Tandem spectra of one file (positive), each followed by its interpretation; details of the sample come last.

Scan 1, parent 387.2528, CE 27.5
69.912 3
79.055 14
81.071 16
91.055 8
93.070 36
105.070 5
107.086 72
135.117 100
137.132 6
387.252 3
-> Ion formula C24H35O4+; adduct and structure open. (p = 0.96).
Annotated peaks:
79.055 C6H7+
81.071 C6H9+
91.055 C7H7+
93.070 C7H9+
105.070 C8H9+
107.086 C8H11+
135.117 C10H15+
137.132 C10H17+
387.252 C24H35O4+ (precursor)

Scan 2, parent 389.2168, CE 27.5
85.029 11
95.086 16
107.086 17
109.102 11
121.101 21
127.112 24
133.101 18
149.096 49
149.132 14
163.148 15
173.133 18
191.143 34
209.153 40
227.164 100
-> Likely formula C19H32O8 ([M+H]+, ion C19H33O8+). (p = 0.96).
Annotated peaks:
85.029 C4H5O2+
95.086 C7H11+
107.086 C8H11+
109.102 C8H13+
121.101 C9H13+
127.112 C8H15O+
133.101 C10H13+
149.096 C10H13O+
149.132 C11H17+
163.148 C12H19+
173.133 C13H17+
191.143 C13H19O+
209.153 C13H21O2+
227.164 C13H23O3+

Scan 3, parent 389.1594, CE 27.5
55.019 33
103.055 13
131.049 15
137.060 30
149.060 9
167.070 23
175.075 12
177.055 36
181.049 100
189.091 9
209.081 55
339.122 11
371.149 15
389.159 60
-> Ion formula C21H25O7+; adduct and structure open. Likely class: Furanoid lignans. (p = 1.00).
Annotated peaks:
55.019 C3H3O+
103.055 C8H7+
131.049 C9H7O+
137.060 C8H9O2+
149.060 C9H9O2+
167.070 C9H11O3+
175.075 C11H11O2+
177.055 C10H9O3+
181.049 C9H9O4+
189.091 C12H13O2+
209.081 C11H13O4+
339.122 C20H19O5+ loss of CH6O2
371.149 C21H23O6+ loss of H2O
389.159 C21H25O7+ (precursor)

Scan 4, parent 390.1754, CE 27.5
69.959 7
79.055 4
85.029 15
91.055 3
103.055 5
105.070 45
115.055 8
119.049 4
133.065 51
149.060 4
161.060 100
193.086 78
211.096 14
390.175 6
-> Putatively Syringin (C17H24O9, [M+NH4]+): COc1cc(C=CCO)cc(OC)c1OC1OC(CO)C(O)C(O)C1O Isomers are not excluded. Belongs to Organic oxygen compounds > Organooxygen compounds.
Annotated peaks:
79.055 C6H7+
85.029 C4H5O2+
91.055 C7H7+
103.055 C8H7+
105.070 C8H9+
115.055 C9H7+
119.049 C8H7O+
133.065 C9H9O+
149.060 C9H9O2+
161.060 C10H9O2+
193.086 C11H13O3+
211.096 C11H15O4+
390.175 C17H28NO9+ (precursor)

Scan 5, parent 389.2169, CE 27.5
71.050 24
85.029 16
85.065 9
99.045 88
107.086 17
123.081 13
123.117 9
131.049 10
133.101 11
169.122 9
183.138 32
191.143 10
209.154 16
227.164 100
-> Likely formula C19H32O8 ([M+H]+, ion C19H33O8+). (p = 0.89).
Annotated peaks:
71.050 C4H7O+
85.029 C4H5O2+
85.065 C5H9O+
99.045 C5H7O2+
107.086 C8H11+
123.081 C8H11O+
123.117 C9H15+
131.049 C9H7O+
133.101 C10H13+
169.122 C10H17O2+
183.138 C11H19O2+
191.143 C13H19O+
209.154 C13H21O2+
227.164 C13H23O3+

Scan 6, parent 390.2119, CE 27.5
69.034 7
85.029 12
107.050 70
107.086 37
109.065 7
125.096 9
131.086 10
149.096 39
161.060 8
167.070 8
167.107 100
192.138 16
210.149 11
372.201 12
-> Ion formula C18H32NO8+; adduct and structure open. (p = 0.93).
Annotated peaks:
69.034 C4H5O+
85.029 C4H5O2+
107.050 C7H7O+
107.086 C8H11+
109.065 C7H9O+
125.096 C8H13O+
131.086 C10H11+
149.096 C10H13O+
161.060 C10H9O2+
167.070 C9H11O3+
167.107 C10H15O2+
192.138 C12H18NO+
210.149 C12H20NO2+
372.201 C18H30NO7+ loss of H2O

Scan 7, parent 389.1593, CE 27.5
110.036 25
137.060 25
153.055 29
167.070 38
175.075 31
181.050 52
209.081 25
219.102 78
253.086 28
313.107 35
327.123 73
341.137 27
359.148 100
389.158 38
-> Ion formula C21H25O7+; adduct and structure open. (p = 0.99).
Annotated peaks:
110.036 C6H6O2+•
137.060 C8H9O2+
153.055 C8H9O3+
167.070 C9H11O3+
175.075 C11H11O2+
181.050 C9H9O4+
209.081 C11H13O4+
219.102 C13H15O3+
253.086 C16H13O3+
313.107 C18H17O5+ loss of C3H8O2
327.123 C19H19O5+ loss of C2H6O2
359.148 C20H23O6+ loss of CH2O
389.158 C21H25O7+ (precursor)

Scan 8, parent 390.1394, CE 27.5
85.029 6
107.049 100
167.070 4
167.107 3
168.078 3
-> Likely formula C16H20O10 ([M+NH4]+, ion C16H24NO10+). (p = 0.96).
Ranked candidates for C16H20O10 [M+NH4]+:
0.15 O=C(O)CC(=O)OCC1OC(Oc2ccccc2CO)C(O)C(O)C1O (in silico)
0.85 none of these
Annotated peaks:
85.029 C4H5O2+
107.049 C7H7O+

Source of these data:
Source given for the study: Michelia maudiae
Instrument: Q Exactive
Data set: Reference metabolome of Michelia maudiae, several tissues, redundant spectra removed
